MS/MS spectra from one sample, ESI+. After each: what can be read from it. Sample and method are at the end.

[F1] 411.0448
- +++ (above 40% of base peak): 143.0018 [C2H9O3P2+] / 161.0124 [C2H11O4P2+] / 205.0023 [C3H11O6P2+] / 248.9921 [C4H11O8P2+ (C6H10O5 lost)] / 291.0025 [C6H13O9P2+ (C4H8O4 lost)]
- ++ (10-40%): 84.9599 / 98.9754 / 116.9861 [H7O3P2+] / 124.9911 / 134.9965 / 158.9967 [C2H9O4P2+] / 170.9967 [C3H9O4P2+] / 177.0074 [C2H11O5P2+] / 185.0127 [C4H11O4P2+] / 186.9915 [C3H9O5P2+] / 189.0076 [C3H11O5P2+] / 203.0229 [C4H13O5P2+] / 223.0129 [C3H13O7P2+ (C7H8O6 lost)] / 229.0022 [C5H11O6P2+ (C5H10O7 lost)] / 247.0125 [C5H13O7P2+ (C5H8O6 lost)] / 267.0024 [C4H13O9P2+ (C6H8O4 lost)] / 272.9920 [C6H11O8P2+ (C4H10O5 lost)] / 309.0129 [C6H15O10P2+ (C4H6O3 lost)]
- + (below 10%): 56.9653 / 128.9860 [CH7O3P2+] / 162.9912 / 179.0230 [C2H13O5P2+] / 227.0401 [C6H11O9+ (C4H10O4P2 lost)] / 230.9813 [C4H9O7P2+ (C6H12O6 lost)] / 237.0280 / 239.9868 / 245.0528 / 291.0561 / 303.0027 [C7H13O9P2+ (C3H8O4 lost)] / 321.0136 [C7H15O10P2+ (C3H6O3 lost)] / 393.0337 [C10H19O12P2+ (H2O lost)]
ID: Formula only (level 4): ion C10H21O13P2+; adduct uncertain. Eluted at 0.3 min.

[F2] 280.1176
- +++ (above 40% of base peak): 120.0810 [C8H10N+ (C6H8O5 lost)] / 234.1133 [C13H16NO3+ (CH2O2 lost)] / 262.1071 [C14H16NO4+ (H2O lost)] / 280.1185 [precursor]
- ++ (10-40%): 70.0655 [C4H8N+] / 72.0811 [C4H10N+] / 85.0287 [C4H5O2+ (C10H13NO3 lost)] / 87.0317 / 87.0441 [C4H7O2+ (C10H11NO3 lost)] / 91.0543 [C7H7+ (C7H11NO5 lost)] / 116.0706 [C5H10NO2+ (C9H8O3 lost)] / 123.0443 [C7H7O2+ (C7H11NO3 lost)] / 123.0795 / 128.0710 [C6H10NO2+ (C8H8O3 lost)] / 130.0654 [C9H8N+ (C5H10O5 lost)] / 131.0580 / 132.0809 [C9H10N+ (C5H8O5 lost)] / 136.0759 [C8H10NO+ (C6H8O4 lost)] / 144.0812 [C10H10N+ (C4H8O5 lost)] / 166.0864 [C9H12NO2+ (C5H6O3 lost)] / 178.0864 [C10H12NO2+ (C4H6O3 lost)] / 194.0817 [C10H12NO3+ (C4H6O2 lost)] / 222.1129 [C12H16NO3+ (C2H2O2 lost)] / 233.0697 / 244.0975 [C14H14NO3+ (2 H2O lost)] / 251.0814 / 261.1241
- + (below 10%): 101.0597 [C5H9O2+ (C9H9NO3 lost)] / 134.0968 [C9H12N+ (C5H6O5 lost)] / 163.0278 / 174.0914 [C11H12NO+ (C3H6O4 lost)] / 176.0706 [C10H10NO2+ (C4H8O3 lost)] / 198.0920 [C13H12NO+ (CH6O4 lost)] / 207.0542 / 216.1022 [C13H14NO2+ (CH2O2 + H2O lost)] / 220.0964 [C12H14NO3+ (C2H4O2 lost)]
ID: Ion formula C14H18NO5+; adduct and structure open. Class: Carboxylic acids and derivatives. Estimated probability 0.99. Eluted at 0.5 min.

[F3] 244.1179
- +++ (above 40% of base peak): 82.0653 [C5H8N+ (C6H10O5 lost)] / 244.1168 [precursor]
- ++ (10-40%): 84.0446 [C4H6NO+ (C7H12O4 lost)] / 86.0966 [C5H12N+ (C6H6O5 lost)] / 100.0758 [C5H10NO+ (C6H8O4 lost)] / 132.1020 [C6H14NO2+ (C5H4O3 lost)] / 197.1288 / 226.1073 [C11H16NO4+ (H2O lost)]
- + (below 10%): 55.0546 / 70.0652 [C4H8N+ (C7H10O5 lost)] / 71.0493 / 83.0490 [C5H7O+ (C6H11NO4 lost)] / 84.0805 [C5H10N+ (C6H8O5 lost)] / 85.0283 [C4H5O2+ (C7H13NO3 lost)] / 86.0600 / 87.0443 / 88.0389 / 94.0649 [C6H8N+ (C5H10O5 lost)] / 95.0489 / 98.0601 [C5H8NO+ (C6H10O4 lost)] / 99.0437 [C5H7O2+ (C6H11NO3 lost)] / 112.0753 [C6H10NO+ (C5H8O4 lost)] / 116.0704 [C5H10NO2+ (C6H8O3 lost)] / 122.0593 [C7H8NO+ (C4H10O4 lost)] / 123.0435 [C7H7O2+ (C4H11NO3 lost)] / 127.0381 / 133.1051 / 141.0651 / 144.1015 [C7H14NO2+ (C4H4O3 lost)] / 157.0173 / 175.1177 / 178.0852 / 198.1122 [C10H16NO3+ (CH2O2 lost)] / 198.1299 / 198.1472 / 208.0964 [C11H14NO3+ (2 H2O lost)]
ID: Ion formula C11H18NO5+; adduct and structure open. Estimated probability 0.98. Eluted at 0.7 min.

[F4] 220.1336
- +++ (above 40% of base peak): 220.1335 [precursor]
- ++ (10-40%): 87.0442 [C4H7O2+ (C9H11N lost)] / 120.0808 [C8H10N+ (C5H8O2 lost)] / 123.0421 / 134.0966 [C9H12N+ (C4H6O2 lost)]
- + (below 10%): 55.0548 [C4H7+ (C9H11NO2 lost)] / 62.9822 / 81.0703 [C6H9+ (C7H9NO2 lost)] / 84.9598 / 87.0224 / 91.0540 [C7H7+ (C6H11NO2 lost)] / 101.0599 [C5H9O2+ (C8H9N lost)] / 105.0700 [C8H9+ (C5H9NO2 lost)] / 121.0650 [C8H9O+ (C5H9NO lost)] / 135.0448 [C8H7O2+ (C5H11N lost)] / 135.0801 [C9H11O+ (C4H7NO lost)] / 147.0799 [C10H11O+ (C3H7NO lost)] / 155.8668 / 161.0597 [C10H9O2+ (C3H9N lost)] / 163.0753 [C10H11O2+ (C3H7N lost)] / 175.0757 [C11H11O2+ (C2H7N lost)] / 179.0701
ID: Ion formula C13H18NO2+; adduct and structure open. Estimated probability 0.99. Eluted at 1.0 min.

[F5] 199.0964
- +++ (above 40% of base peak): 181.0862 [C10H13O3+ (H2O lost)]
- ++ (10-40%): 74.0967 / 91.0544 [C7H7+ (C3H8O4 lost)] / 93.0700 [C7H9+ (C3H6O4 lost)] / 95.0492 [C6H7O+ (C4H8O3 lost)] / 121.0651 [C8H9O+ (C2H6O3 lost)] / 153.0910 [C9H13O2+ (CH2O2 lost)] / 166.0624 [C9H10O3+•] / 199.0950 [precursor]
- + (below 10%): 55.0546 / 56.9653 / 69.0339 / 79.0544 / 83.0490 / 97.0650 / 98.0605 / 99.0442 / 100.0760 / 103.0548 [C8H7+ (C2H8O4 lost)] / 107.0495 / 109.0650 [C7H9O+ (C3H6O3 lost)] / 111.0809 / 125.0602 / 126.0914 / 135.0805 [C9H11O+ (CH2O2 + H2O lost)] / 137.0601 / 139.0756 [C8H11O2+ (C2H4O2 lost)] / 140.0470 / 146.9967 / 149.0596 [C9H9O2+ (CH6O2 lost)] / 154.0870 / 154.1223 / 155.0705 / 163.0755 / 167.0702 / 182.0895
ID: C10H15O4+; most likely C10H14O4 as [M+H]+. No structure assigned. Estimated probability 0.89. Eluted at 1.2 min.

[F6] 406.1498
- +++ (above 40% of base peak): 104.0707 [C4H10NO2+] / 151.0394 [C8H7O3+] / 303.0865 [C16H15O6+ (C4H9NO2 lost)]
- ++ (10-40%): 123.0445 [C7H7O2+]
- + (below 10%): 86.0605 / 87.0442 [C4H7O2+] / 139.0394 [C7H7O3+] / 147.0437 / 152.0433 / 163.0392 [C9H7O3+] / 165.0545 [C9H9O3+] / 181.0508 [C9H9O4+] / 186.8183 / 193.0506 [C10H9O4+] / 224.8548 / 257.0680 / 274.1315 / 279.2368 / 285.8396 / 304.0905 / 378.3437
ID: C20H24NO8+; most likely C20H23NO8 as [M+H]+. No structure assigned. Estimated probability 0.95. Eluted at 1.6 min.
Chance of each structure for C20H23NO8 [M+H]+: O=C(O)CCCNCc1c(O)cc(O)c2c1OC(c1ccc(O)c(O)c1)C(O)C2 (in silico): 0.20 | something else: 0.80

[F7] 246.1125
- +++ (above 40% of base peak): 86.0966 / 87.0441 [C4H7O2+ (C10H9NO lost)] / 160.0757 [C10H10NO+ (C4H6O2 lost)] / 246.1127 [precursor]
- ++ (10-40%): 86.0238 [C3H4NO2+ (C11H12O lost)] / 132.0296
- + (below 10%): 69.0338 / 81.0705 [C6H9+ (C8H7NO3 lost)] / 84.0809 [C5H10N+ (C9H6O3 lost)] / 217.0739 / 226.2366
ID: Ion formula C14H16NO3+; adduct and structure open. Estimated probability 0.99. Eluted at 1.7 min.

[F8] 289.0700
- +++ (above 40% of base peak): 123.0442 [C7H7O2+ (C8H6O4 lost)]
- ++ (10-40%): 135.0442 [C8H7O2+ (C7H6O4 lost)] / 139.0392 [C7H7O3+ (C8H6O3 lost)] / 151.0394 [C8H7O3+ (C7H6O3 lost)] / 163.0394 [C9H7O3+ (C6H6O3 lost)] / 289.0701 [precursor]
- + (below 10%): 74.9001 / 81.0269 / 111.0441 [C6H7O2+ (C9H6O4 lost)] / 127.0388 [C6H7O3+ (C9H6O3 lost)] / 137.0236 [C7H5O3+ (C8H8O3 lost)] / 143.0532 / 158.1490 / 187.0400 / 229.0496 [C13H9O4+ (C2H4O2 lost)] / 243.0900 / 245.0450
ID: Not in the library, but it fragments like Dihydrodaidzein (O=C1c2ccc(O)cc2OCC1c1ccc(O)cc1) offset by +31.9898 = +O2. So [M+H]+ of C15H12O6. The formula is firmer than the structure. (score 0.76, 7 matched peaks). Eluted at 1.8 min.

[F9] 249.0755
- +++ (above 40% of base peak): 139.0391 [C7H7O3+ (C6H6O2 lost)] / 249.0755 [precursor]
- ++ (10-40%): 111.0442 [C6H7O2+ (C7H6O3 lost)] / 131.0858 [C10H11+ (C3H2O5 lost)] / 159.0808 [C11H11O+ (C2H2O4 lost)] / 161.0598 [C10H9O2+ (C3H4O3 lost)] / 167.0343 [C8H7O4+ (C5H6O lost)] / 171.0438 [C11H7O2+ (C2H6O3 lost)] / 177.0548 [C10H9O3+ (C3H4O2 lost)] / 187.0758 [C12H11O2+ (CH2O3 lost)] / 189.0552 [C11H9O3+ (C2H4O2 lost)] / 189.0904 / 191.0711 [C11H11O3+ (C2H2O2 lost)] / 199.0394 [C12H7O3+ (CH6O2 lost)] / 203.0704 [C12H11O3+ (CH2O2 lost)] / 217.0505 [C12H9O4+ (CH4O lost)] / 231.0658 [C13H11O4+ (H2O lost)] / 232.0605
- + (below 10%): 105.0701 [C8H9+ (C5H4O5 lost)] / 115.0542 [C9H7+ (C4H6O5 lost)] / 129.0696 [C10H9+ (C3H4O5 lost)] / 140.0469 / 147.0439 [C9H7O2+ (C4H6O3 lost)] / 157.0650 [C11H9O+ (C2H4O4 lost)] / 159.0447 [C10H7O2+ (C3H6O3 lost)] / 161.0963 [C11H13O+ (C2O4 lost)] / 171.0804 [C12H11O+ (CH2O4 lost)] / 173.0600 [C11H9O2+ (C2H4O3 lost)] / 179.0700 [C10H11O3+ (C3H2O2 lost)] / 204.0778 [C12H12O3+•] / 205.0501 [C11H9O4+ (C2H4O lost)] / 219.0658 [C12H11O4+ (CH2O lost)] / 219.1020 / 221.1179 / 231.1024 / 233.0677
ID: Ion formula C13H13O5+; adduct and structure open. Estimated probability 0.99. Eluted at 2.1 min.

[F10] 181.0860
- +++ (above 40% of base peak): 95.0492 [C6H7O+ (C4H6O2 lost)] / 99.0442 / 135.0806 [C9H11O+ (CH2O2 lost)] / 163.0756 [C10H11O2+ (H2O lost)] / 181.0861 [precursor]
- ++ (10-40%): 93.0700 [C7H9+ (C3H4O3 lost)] / 107.0857 [C8H11+ (C2H2O3 lost)] / 111.0805 [C7H11O+ (C3H2O2 lost)] / 117.0700 / 121.0649 [C8H9O+ (C2H4O2 lost)] / 139.0756 [C8H11O2+ (C2H2O lost)] / 153.0912 [C9H13O2+ (CO lost)]
- + (below 10%): 55.0184 / 67.0546 / 69.0339 / 71.0495 / 79.0545 [C6H7+ (C4H6O3 lost)] / 83.0494 [C5H7O+ (C5H6O2 lost)] / 83.0857 / 91.0543 / 95.0856 / 97.0649 [C6H9O+ (C4H4O2 lost)] / 105.0701 / 107.0492 [C7H7O+ (C3H6O2 lost)] / 109.0649 / 109.1014 [C8H13+ (C2O3 lost)] / 121.1013 / 123.0442 [C7H7O2+ (C3H6O lost)] / 123.0805 [C8H11O+ (C2H2O2 lost)] / 125.0598 [C7H9O2+ (C3H4O lost)] / 136.0841 / 139.0391 [C7H7O3+ (C3H6 lost)] / 145.0650 / 163.1117 / 164.0791 / 171.0652
ID: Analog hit: 3,4-dihydroxyphenylglycol | OCC(O)c1ccc(O)c(O)c1 | [M+H-H2O]+ | delta +28.0313 | +C2H4. Ion formula C10H13O3+. The link is tentative. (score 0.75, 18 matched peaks). Eluted at 2.1 min.

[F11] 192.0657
- +++ (above 40% of base peak): 146.0603 [C9H8NO+ (CH2O2 lost)]
- ++ (10-40%): 192.0652 [precursor]
- + (below 10%): 56.9652 / 69.0339 / 79.0544 / 81.0700 / 91.0543 / 93.0699 / 95.0491 / 105.0702 [C8H9+ (C2HNO3 lost)] / 107.0857 / 109.0648 / 117.0697 / 119.0859 / 121.0648 / 121.1011 / 131.0858 / 133.0284 / 133.0647 [C9H9O+ (CHNO2 lost)] / 133.1015 / 135.0805 / 137.0595 / 145.1015 / 147.0636 / 147.0804 / 147.1169 / 149.0959 / 151.1116 / 161.0599 / 163.0751 / 163.1119 / 165.0912 / 165.1281 / 173.0961 / 175.0754 / 175.1126
ID: C10H10NO3+; most likely C10H9NO3 as [M+H]+. No structure assigned. Estimated probability 0.95. Eluted at 2.3 min.
Chance of each structure for C10H9NO3 [M+H]+: 5-hydroxyindole-3-acetic acid, O=C(O)Cc1c[nH]c2ccc(O)cc12: 0.41 | (2-oxo-2,3-dihydro-1H-indol-3-yl)acetic acid, O=C(O)CC1C(O)=Nc2ccccc21: 0.12 | something else: 0.47

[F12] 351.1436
- +++ (above 40% of base peak): 239.1071 [C16H15O2+ (C2H8O5 lost)] / 283.0967 [C17H15O4+ (CH8O3 lost)] / 315.1228 [C18H19O5+ (2 H2O lost)]
- ++ (10-40%): 167.0706 [C9H11O3+ (C9H12O4 lost)] / 193.0862 [C11H13O3+ (C7H10O4 lost)] / 196.0883 [C14H12O+•] / 205.0856 [C12H13O3+ (C6H10O4 lost)] / 209.0963 [C15H13O+ (C3H10O6 lost)] / 211.1122 [C15H15O+ (C3H8O6 lost)] / 224.0839 [C15H12O2+•] / 225.0916 [C15H13O2+ (C3H10O5 lost)] / 227.1067 [C15H15O2+ (C3H8O5 lost)] / 237.0916 [C16H13O2+ (C2H10O5 lost)] / 255.1020 [C16H15O3+ (C2H8O4 lost)] / 303.1234 [C17H19O5+ (CH4O2 lost)] / 333.1336 [C18H21O6+ (H2O lost)] / 351.1422 [precursor]
- + (below 10%): 70.0656 / 87.0441 [C4H7O2+] / 161.0599 [C10H9O2+ (C8H14O5 lost)] / 167.0857 [C13H11+ (C5H12O7 lost)] / 179.0860 [C14H11+ (C4H12O7 lost)] / 181.0651 [C13H9O+ (C5H14O6 lost)] / 181.1017 [C14H13+ (C4H10O7 lost)] / 195.0806 / 197.0958 [C14H13O+ (C4H10O6 lost)] / 199.1117 [C14H15O+ (C4H8O6 lost)] / 204.0787 / 207.0806 [C15H11O+ (C3H12O6 lost)] / 218.0944 / 221.0962 [C16H13O+ (C2H10O6 lost)] / 240.0790 / 240.1111 / 284.0999 / 287.1278 [C17H19O4+ (CH2O2 + H2O lost)] / 316.1268
ID: Level 4: C18H22O7 | [M+H]+. Eluted at 2.3 min.

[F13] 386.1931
- +++ (above 40% of base peak): 254.1502 [C12H20N3O3+ (C5H8O4 lost)]
- ++ (10-40%): 70.0656 [C4H8N+]
- + (below 10%): 84.0810 / 86.0965 / 87.0443 / 112.0504 [C4H6N3O+] / 112.0870 / 123.0440 / 140.0457 / 149.0959 / 167.0704 [C9H11O3+] / 177.0545 [C10H9O3+] / 181.0499 / 181.0861 / 206.1289 / 234.1134 / 236.1396 [C12H18N3O2+ (C5H10O5 lost)] / 255.1532 / 305.2691 / 367.2113
ID: C17H28N3O7+; most likely C17H27N3O7 as [M+H]+. No structure assigned. Class: Pyrimidine nucleosides. Estimated probability 0.96. Eluted at 2.4 min.

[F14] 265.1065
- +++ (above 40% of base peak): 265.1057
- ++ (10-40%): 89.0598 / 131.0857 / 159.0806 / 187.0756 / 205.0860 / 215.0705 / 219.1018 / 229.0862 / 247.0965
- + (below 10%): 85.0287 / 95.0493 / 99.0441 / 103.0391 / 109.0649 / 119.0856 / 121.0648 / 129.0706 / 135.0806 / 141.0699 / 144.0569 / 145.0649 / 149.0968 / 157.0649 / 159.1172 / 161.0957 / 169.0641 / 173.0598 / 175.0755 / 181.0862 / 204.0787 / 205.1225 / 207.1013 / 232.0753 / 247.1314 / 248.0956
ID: Unassigned. Eluted at 2.4 min.

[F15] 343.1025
- +++ (above 40% of base peak): 181.0499 [C9H9O4+ (C6H10O5 lost)]
- ++ (10-40%): 81.0338 [C5H5O+] / 325.0920 [C15H17O8+ (H2O lost)]
- + (below 10%): 69.0339 [C4H5O+] / 70.0655 / 85.0285 [C4H5O2+] / 95.0493 / 99.0443 / 109.0286 [C6H5O2+] / 112.0871 / 123.0443 / 127.0394 / 140.0470 / 155.0707 [C8H11O3+ (C7H8O6 lost)] / 163.0753 / 171.0653 / 182.0534 / 199.0604
ID: Ion formula C15H19O9+; adduct and structure open. Class: Tannins. Estimated probability 1.00. Eluted at 2.6 min.

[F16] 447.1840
- +++ (above 40% of base peak): 285.1310 [C12H22NaO6+ (C6H10O5 lost)] / 447.1843 [precursor]
- ++ (10-40%): 203.0529 [C6H12NaO6+]
- + (below 10%): 87.0442 / 89.0597 / 102.0915 / 103.0391 / 143.0317 / 185.0421 / 211.0947 / 223.1310 [C11H20NaO3+] / 224.1342 / 239.1264 / 267.1205 [C12H20NaO5+ (C6H12O6 lost)] / 286.1345 / 373.1470 [C15H26NaO9+ (C3H6O2 lost)] / 385.1838 [C17H30NaO8+ (CH2O3 lost)]
ID: C18H32NaO11+; most likely C18H32O11 as [M+Na]+. No structure assigned. Estimated probability 0.99. Eluted at 2.6 min.

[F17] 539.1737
- +++ (above 40% of base peak): 539.1757 [precursor]
- ++ (10-40%): 175.0376 [C8H8NaO3+] / 185.0423 [C6H10NaO5+] / 232.0710 [C11H13NaO4+•] / 329.0851 [C12H18NaO9+] / 477.1759 [C22H30NaO10+ (CH2O3 lost)]
- + (below 10%): 70.0656 / 91.9243 / 137.0603 [C8H9O2+] / 149.0610 / 154.0403 / 169.0475 [C6H10NaO4+] / 209.0803 [C11H13O4+] / 217.0464 / 233.0789 [C11H14NaO4+] / 267.0860 [C13H15O6+] / 269.0617 / 297.3649 / 395.1315 [C17H24NaO9+ (C6H8O4 lost)] / 479.1519 [C21H28NaO11+ (C2H4O2 lost)] / 527.8941
ID: C23H32NaO13+; most likely C23H32O13 as [M+Na]+. No structure assigned. Estimated probability 0.97. Eluted at 2.7 min.
Chance of each structure for C23H32O13 [M+Na]+: COc1cc(C=CCO)cc(OC)c1OC1OC(COC(=O)CC(C)(O)CC(=O)O)C(O)C(O)C1O: 0.44 | COC(=O)CCc1ccc(OC)cc1OC1OC(COC(=O)CC(C)(O)CC(=O)O)C(O)C(O)C1O: 0.04 | something else: 0.52

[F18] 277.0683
- +++ (above 40% of base peak): 129.0525 [C4H10NaO3+ (C8H4O3 lost)] / 277.0689 [precursor]
- + (below 10%): 71.0496 / 83.0492 / 85.0652 / 93.0701 / 95.0492 / 95.0857 / 99.0440 / 105.0703 / 107.0857 / 109.0649 / 109.1015 / 111.0810 / 120.0810 / 123.0809 / 125.0600 [C7H9O2+ (C5H5NaO4 lost)] / 130.0559 / 133.1015 / 135.0805 / 147.0804 / 147.1174 / 149.0965 / 163.1124 / 173.0966 / 175.1127 / 185.0263 / 189.0904 / 191.1067 / 199.1121 / 232.0623 / 255.0201 / 259.0929 / 259.1696 / 262.0714 / 263.0798
ID: C12H14NaO6+; most likely C12H14O6 as [M+Na]+. No structure assigned. Class: Benzene and substituted derivatives. Estimated probability 0.97. Eluted at 2.7 min.

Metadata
Species: Homo sapiens
Acquired on: Q Exactive
Method: C18 RP-UHPLC Q Exactive positive
Extract: 50% ethanol
Swab type: S2
Material: feces
Data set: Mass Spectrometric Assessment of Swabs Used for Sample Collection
Keywords: Swab, metabolomics, GNPS, feces
